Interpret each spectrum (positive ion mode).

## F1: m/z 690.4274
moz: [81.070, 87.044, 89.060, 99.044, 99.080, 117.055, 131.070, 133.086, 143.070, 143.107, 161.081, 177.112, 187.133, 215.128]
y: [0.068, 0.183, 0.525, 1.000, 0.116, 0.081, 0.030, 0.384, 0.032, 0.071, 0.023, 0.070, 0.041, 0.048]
Ion C31H64NO15+, likely [M+NH4]+ of C31H60O15; structure open. Class: Organooxygen compounds. Confidence 0.99. Elutes at 7.0 min.
Candidates for C31H60O15 [M+NH4]+, with the chance of each: 0.19 C#CCOCCOCCOCCOCCOCCOCCOCCOCCOCCOCCOCCOCCOCCOCCO; 0.06 C=CC(=O)OCCOCCOCCOCCOCCOCCOCCOCCOCCOCCOCCOCCOCCOCC; 0.75 not listed
Fragment ions: 81.070 = C6H9+; 87.044 = C4H7O2+; 89.060 = C4H9O2+; 99.044 = C5H7O2+; 99.080 = C6H11O+; 117.055 = C5H9O3+; 133.086 = C6H13O3+; 143.107 = C8H15O2+; 177.112 = C8H17O4+; 187.133 = C10H19O3+; 215.128 = C11H19O4+

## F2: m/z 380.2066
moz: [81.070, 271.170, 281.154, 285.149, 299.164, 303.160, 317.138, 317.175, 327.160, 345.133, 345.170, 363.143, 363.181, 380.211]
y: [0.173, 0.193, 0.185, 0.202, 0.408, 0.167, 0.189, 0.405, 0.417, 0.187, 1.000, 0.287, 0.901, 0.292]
Ion C20H30NO6+, likely [M+NH4]+ of C20H26O6; structure open. Confidence 0.97. Elutes at 7.0 min.
Fragment ions: 81.070 = C6H9+; 271.170 = C18H23O2+; 281.154 = C19H21O2+ (loss of CH9NO4); 285.149 = C18H21O3+ (loss of C2H9NO3); 299.164 = C19H23O3+ (loss of CH7NO3); 303.160 = C18H23O4+ (loss of C2H7NO2); 317.138 = C18H21O5+ (loss of C2H9NO); 317.175 = C19H25O4+ (loss of CH5NO2); 327.160 = C20H23O4+ (loss of 2 H2O + NH3); 345.170 = C20H25O5+ (loss of H2O + NH3); 363.181 = C20H27O6+ (loss of NH3); 380.211 = C20H30NO6+ precursor

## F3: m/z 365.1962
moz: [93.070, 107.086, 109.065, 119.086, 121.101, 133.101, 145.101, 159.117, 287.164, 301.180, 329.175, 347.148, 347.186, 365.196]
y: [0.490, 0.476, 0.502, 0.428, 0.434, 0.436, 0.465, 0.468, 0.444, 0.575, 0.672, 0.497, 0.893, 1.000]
Ion C20H29O6+, likely [M+H]+ of C20H28O6; structure open. Confidence 0.95. Elutes at 7.2 min.
Fragment ions: 93.070 = C7H9+; 107.086 = C8H11+; 109.065 = C7H9O+; 119.086 = C9H11+; 121.101 = C9H13+; 133.101 = C10H13+; 145.101 = C11H13+; 159.117 = C12H15+; 287.164 = C18H23O3+ (loss of C2H6O3); 301.180 = C19H25O3+ (loss of CH2O2 + H2O); 329.175 = C20H25O4+ (loss of 2 H2O); 347.186 = C20H27O5+ (loss of H2O); 365.196 = C20H29O6+ precursor

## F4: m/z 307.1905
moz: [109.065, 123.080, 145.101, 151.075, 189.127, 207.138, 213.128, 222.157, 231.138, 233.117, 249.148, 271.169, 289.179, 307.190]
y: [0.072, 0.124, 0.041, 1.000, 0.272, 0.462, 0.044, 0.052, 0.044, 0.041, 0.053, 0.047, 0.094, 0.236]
The ion is C18H27O4+. Confidence 1.00. Elutes at 7.3 min.
Fragment ions: 109.065 = C7H9O+; 123.080 = C8H11O+; 145.101 = C11H13+; 151.075 = C9H11O2+; 189.127 = C13H17O+; 207.138 = C13H19O2+; 213.128 = C15H17O+ (loss of C3H10O3); 231.138 = C15H19O2+ (loss of C3H8O2); 233.117 = C14H17O3+ (loss of C4H10O); 249.148 = C15H21O3+ (loss of C3H6O); 271.169 = C18H23O2+ (loss of 2 H2O); 289.179 = C18H25O3+ (loss of H2O); 307.190 = C18H27O4+ precursor

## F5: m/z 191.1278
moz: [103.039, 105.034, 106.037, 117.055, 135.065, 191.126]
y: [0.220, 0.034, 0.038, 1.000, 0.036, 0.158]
Ion C9H19O4+, likely [M+H]+ of C9H18O4; structure open. Confidence 0.74. Elutes at 7.1 min.
Fragment ions: 103.039 = C4H7O3+ (loss of C5H12O); 117.055 = C5H9O3+ (loss of C4H10O); 191.126 = C9H19O4+ precursor

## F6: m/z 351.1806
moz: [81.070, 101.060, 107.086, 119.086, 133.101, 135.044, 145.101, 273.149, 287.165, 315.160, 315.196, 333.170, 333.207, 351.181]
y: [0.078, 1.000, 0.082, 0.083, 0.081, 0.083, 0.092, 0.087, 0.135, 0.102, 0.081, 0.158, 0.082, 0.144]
The ion is C19H27O6+. Confidence 1.00. Elutes at 7.3 min.
Fragment ions: 81.070 = C6H9+; 101.060 = C5H9O2+; 107.086 = C8H11+; 119.086 = C9H11+; 133.101 = C10H13+; 135.044 = C8H7O2+; 145.101 = C11H13+; 273.149 = C17H21O3+ (loss of C2H6O3); 287.165 = C18H23O3+ (loss of CH2O2 + H2O); 315.160 = C19H23O4+ (loss of 2 H2O); 333.170 = C19H25O5+ (loss of H2O); 351.181 = C19H27O6+ precursor

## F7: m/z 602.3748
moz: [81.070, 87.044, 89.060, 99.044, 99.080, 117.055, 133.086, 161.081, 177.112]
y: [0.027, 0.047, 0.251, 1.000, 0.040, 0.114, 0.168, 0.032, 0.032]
Ion C27H56NO13+, likely [M+NH4]+ of C27H52O13; structure open. Confidence 0.96. Elutes at 7.0 min.
Fragment ions: 87.044 = C4H7O2+; 89.060 = C4H9O2+; 99.044 = C5H7O2+; 117.055 = C5H9O3+; 133.086 = C6H13O3+

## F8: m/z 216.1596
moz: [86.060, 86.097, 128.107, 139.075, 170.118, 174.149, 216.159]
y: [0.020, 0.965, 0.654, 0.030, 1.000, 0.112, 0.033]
C11H21NO3, seen as [M+H]+; assigned to Ethyl 3-(N-butylacetamido)propionate, CCCCN(CCC(=O)OCC)C(C)=O. Class: Carboxylic acids and derivatives. Confidence 0.96. Elutes at 7.0 min.
Candidates for C11H21NO3 [M+H]+, with the chance of each: 0.96 Ethyl 3-(N-butylacetamido)propionate, CCCCN(CCC(=O)OCC)C(C)=O; 0.04 not listed
Fragment ions: 86.097 = C5H12N+; 128.107 = C7H14NO+ (piece *CN(CCCC)C(C)=O); 170.118 = C9H16NO2+ (loss of C2H6O); 174.149 = C9H20NO2+ (loss of C2H2O); 216.159 = C11H22NO3+ precursor

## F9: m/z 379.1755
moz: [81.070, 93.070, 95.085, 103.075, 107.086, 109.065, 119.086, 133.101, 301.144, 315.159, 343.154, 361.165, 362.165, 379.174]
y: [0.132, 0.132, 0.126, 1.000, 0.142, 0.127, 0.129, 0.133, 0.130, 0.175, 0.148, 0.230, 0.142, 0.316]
Ion C20H27O7+, likely [M+H]+ of C20H26O7; structure open. Confidence 0.94. Elutes at 7.0 min.
Fragment ions: 81.070 = C6H9+; 93.070 = C7H9+; 95.085 = C7H11+; 103.075 = C5H11O2+; 107.086 = C8H11+; 109.065 = C7H9O+; 119.086 = C9H11+; 133.101 = C10H13+; 301.144 = C18H21O4+ (loss of C2H6O3); 315.159 = C19H23O4+ (loss of CH2O2 + H2O); 343.154 = C20H23O5+ (loss of 2 H2O); 361.165 = C20H25O6+ (loss of H2O); 379.174 = C20H27O7+ precursor

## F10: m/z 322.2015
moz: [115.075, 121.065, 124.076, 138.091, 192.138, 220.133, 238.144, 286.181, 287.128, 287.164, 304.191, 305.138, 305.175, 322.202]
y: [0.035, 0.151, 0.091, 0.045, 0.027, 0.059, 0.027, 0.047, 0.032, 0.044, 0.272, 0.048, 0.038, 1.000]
The ion is C18H28NO4+. Confidence 1.00. Elutes at 7.2 min.
Fragment ions: 115.075 = C6H11O2+; 121.065 = C8H9O+; 124.076 = C7H10NO+; 138.091 = C8H12NO+; 192.138 = C12H18NO+; 220.133 = C13H18NO2+; 238.144 = C13H20NO3+ (loss of C5H8O); 286.181 = C18H24NO2+ (loss of 2 H2O); 287.164 = C18H23O3+ (loss of H2O + NH3); 304.191 = C18H26NO3+ (loss of H2O); 305.175 = C18H25O4+ (loss of NH3); 322.202 = C18H28NO4+ precursor

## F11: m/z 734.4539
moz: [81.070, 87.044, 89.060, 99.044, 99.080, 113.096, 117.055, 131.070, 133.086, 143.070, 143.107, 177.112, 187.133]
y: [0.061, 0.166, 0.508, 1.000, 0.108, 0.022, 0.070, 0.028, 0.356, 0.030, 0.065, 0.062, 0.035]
Ion C33H68NO16+, likely [M+NH4]+ of C33H64O16; structure open. Confidence 0.97. Elutes at 7.1 min.
Fragment ions: 81.070 = C6H9+; 87.044 = C4H7O2+; 89.060 = C4H9O2+; 99.044 = C5H7O2+; 99.080 = C6H11O+; 117.055 = C5H9O3+; 133.086 = C6H13O3+; 143.107 = C8H15O2+; 177.112 = C8H17O4+

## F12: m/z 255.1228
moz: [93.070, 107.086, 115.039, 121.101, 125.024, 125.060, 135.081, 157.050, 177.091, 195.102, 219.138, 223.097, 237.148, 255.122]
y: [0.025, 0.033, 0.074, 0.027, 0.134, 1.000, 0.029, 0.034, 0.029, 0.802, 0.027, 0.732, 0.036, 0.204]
Ion C13H19O5+, likely [M+H]+ of C13H18O5; structure open. Confidence 1.00. Elutes at 7.2 min.
Fragment ions: 115.039 = C5H7O3+; 125.024 = C6H5O3+; 125.060 = C7H9O2+; 195.102 = C11H15O3+ (loss of C2H4O2); 223.097 = C12H15O4+ (loss of CH4O); 255.122 = C13H19O5+ precursor

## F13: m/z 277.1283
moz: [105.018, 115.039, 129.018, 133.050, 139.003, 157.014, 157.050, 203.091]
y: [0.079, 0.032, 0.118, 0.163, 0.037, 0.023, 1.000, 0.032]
Triethyl citrate, C12H20O7, [M+H]+, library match (level 2). SMILES CCOC(=O)CC(O)(CC(=O)OCC)C(=O)OCC. (Carboxylic acids and derivatives). Elutes at 7.0 min.
Fragment ions: 105.018 = C3H5O4+; 115.039 = C5H7O3+; 129.018 = C5H5O4+; 133.050 = C5H9O4+; 157.050 = C7H9O4+; 203.091 = C9H15O5+ (loss of C3H6O2)

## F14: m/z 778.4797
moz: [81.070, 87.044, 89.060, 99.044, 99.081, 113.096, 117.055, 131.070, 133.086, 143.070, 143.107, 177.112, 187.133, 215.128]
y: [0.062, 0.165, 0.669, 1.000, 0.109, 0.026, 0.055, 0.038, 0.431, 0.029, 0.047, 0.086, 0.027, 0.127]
Ion C35H72NO17+, likely [M+NH4]+ of C35H68O17; structure open. Confidence 0.99. Elutes at 7.1 min.
Candidates for C35H68O17 [M+NH4]+, with the chance of each: 0.16 C#CCOCCOCCOCCOCCOCCOCCOCCOCCOCCOCCOCCOCCOCCOCCOCCOCCO; 0.84 not listed
Fragment ions: 81.070 = C6H9+; 87.044 = C4H7O2+; 89.060 = C4H9O2+; 99.044 = C5H7O2+; 99.081 = C6H11O+; 117.055 = C5H9O3+; 133.086 = C6H13O3+; 143.107 = C8H15O2+; 177.112 = C8H17O4+; 215.128 = C11H19O4+

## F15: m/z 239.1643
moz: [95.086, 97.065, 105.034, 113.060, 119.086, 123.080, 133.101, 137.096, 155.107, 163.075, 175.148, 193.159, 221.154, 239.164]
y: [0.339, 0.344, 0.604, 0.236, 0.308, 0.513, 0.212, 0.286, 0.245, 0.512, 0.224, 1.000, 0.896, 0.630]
The ion is C14H23O3+. Confidence 1.00. Elutes at 7.3 min.
Fragment ions: 95.086 = C7H11+; 97.065 = C6H9O+; 105.034 = C7H5O+; 113.060 = C6H9O2+; 119.086 = C9H11+; 123.080 = C8H11O+; 133.101 = C10H13+; 137.096 = C9H13O+; 155.107 = C9H15O2+ (loss of C5H8O); 175.148 = C13H19+ (loss of CH2O2 + H2O); 193.159 = C13H21O+ (loss of CH2O2); 221.154 = C14H21O2+ (loss of H2O); 239.164 = C14H23O3+ precursor

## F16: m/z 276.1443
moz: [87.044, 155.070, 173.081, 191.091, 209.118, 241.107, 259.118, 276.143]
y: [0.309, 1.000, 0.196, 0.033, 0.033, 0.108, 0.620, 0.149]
The ion is C12H22NO6+. Confidence 1.00. Elutes at 7.0 min.
Fragment ions: 87.044 = C4H7O2+; 155.070 = C8H11O3+; 173.081 = C8H13O4+; 241.107 = C12H17O5+ (loss of H2O + NH3); 259.118 = C12H19O6+ (loss of NH3); 276.143 = C12H22NO6+ precursor

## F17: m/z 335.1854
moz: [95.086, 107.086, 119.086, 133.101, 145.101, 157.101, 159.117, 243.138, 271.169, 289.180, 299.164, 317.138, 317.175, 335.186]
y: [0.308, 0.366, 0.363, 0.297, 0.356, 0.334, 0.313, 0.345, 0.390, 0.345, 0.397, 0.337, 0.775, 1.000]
The ion is C19H27O5+. Confidence 1.00. Elutes at 7.0 min.
Fragment ions: 95.086 = C7H11+; 107.086 = C8H11+; 119.086 = C9H11+; 133.101 = C10H13+; 145.101 = C11H13+; 157.101 = C12H13+; 159.117 = C12H15+; 243.138 = C16H19O2+ (loss of C3H8O3); 271.169 = C18H23O2+ (loss of CH2O2 + H2O); 289.180 = C18H25O3+ (loss of CH2O2); 299.164 = C19H23O3+ (loss of 2 H2O); 317.175 = C19H25O4+ (loss of H2O); 335.186 = C19H27O5+ precursor

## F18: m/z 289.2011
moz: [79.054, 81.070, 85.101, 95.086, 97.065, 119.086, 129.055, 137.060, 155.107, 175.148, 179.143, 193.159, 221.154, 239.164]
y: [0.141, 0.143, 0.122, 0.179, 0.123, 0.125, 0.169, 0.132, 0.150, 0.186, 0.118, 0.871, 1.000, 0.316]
Ion C15H29O5+, likely [M+H]+ of C15H28O5; structure open. Confidence 1.00. Elutes at 7.3 min.
Fragment ions: 79.054 = C6H7+; 81.070 = C6H9+; 85.101 = C6H13+; 95.086 = C7H11+; 97.065 = C6H9O+; 119.086 = C9H11+; 129.055 = C6H9O3+; 137.060 = C8H9O2+; 155.107 = C9H15O2+; 175.148 = C13H19+; 179.143 = C12H19O+; 193.159 = C13H21O+ (loss of C2H8O4); 221.154 = C14H21O2+ (loss of CH8O3); 239.164 = C14H23O3+ (loss of CH6O2)

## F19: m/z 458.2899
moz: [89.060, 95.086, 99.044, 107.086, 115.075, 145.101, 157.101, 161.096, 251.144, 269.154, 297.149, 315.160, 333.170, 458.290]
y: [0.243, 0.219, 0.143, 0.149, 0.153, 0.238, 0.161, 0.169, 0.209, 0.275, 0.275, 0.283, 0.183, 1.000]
The ion is C27H40NO5+. Confidence 0.97. Elutes at 7.0 min.
Fragment ions: 95.086 = C7H11+; 99.044 = C5H7O2+; 107.086 = C8H11+; 115.075 = C6H11O2+; 145.101 = C11H13+; 157.101 = C12H13+; 161.096 = C11H13O+; 251.144 = C18H19O+; 269.154 = C18H21O2+; 297.149 = C19H21O3+; 315.160 = C19H23O4+; 333.170 = C19H25O5+; 458.290 = C27H40NO5+ precursor

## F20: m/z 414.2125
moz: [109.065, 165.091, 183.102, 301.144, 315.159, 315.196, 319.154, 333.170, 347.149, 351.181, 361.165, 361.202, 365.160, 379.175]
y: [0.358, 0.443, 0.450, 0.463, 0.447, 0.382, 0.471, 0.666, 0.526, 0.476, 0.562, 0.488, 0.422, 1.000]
Ion C20H32NO8+, likely [M+NH4]+ of C20H28O8; structure open. Confidence 0.97. Elutes at 7.0 min.
Fragment ions: 109.065 = C7H9O+; 165.091 = C10H13O2+; 183.102 = C10H15O3+; 301.144 = C18H21O4+; 315.159 = C19H23O4+ (loss of CH9NO4); 319.154 = C18H23O5+ (loss of C2H9NO3); 333.170 = C19H25O5+ (loss of CH7NO3); 347.149 = C19H23O6+ (loss of CH9NO2); 351.181 = C19H27O6+ (loss of CH5NO2); 361.165 = C20H25O6+ (loss of 2 H2O + NH3); 365.160 = C19H25O7+ (loss of CH7NO); 379.175 = C20H27O7+ (loss of H2O + NH3)

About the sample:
Source given for the study: environmental samples
MS platform: Q Exactive
Study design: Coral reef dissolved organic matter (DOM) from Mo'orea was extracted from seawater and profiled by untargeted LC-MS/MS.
Material: seawater DOM (PPL extract)
Method: Q Exactive LC-MS/MS, PPL extract
Setting: coral reef, Mo'orea
Data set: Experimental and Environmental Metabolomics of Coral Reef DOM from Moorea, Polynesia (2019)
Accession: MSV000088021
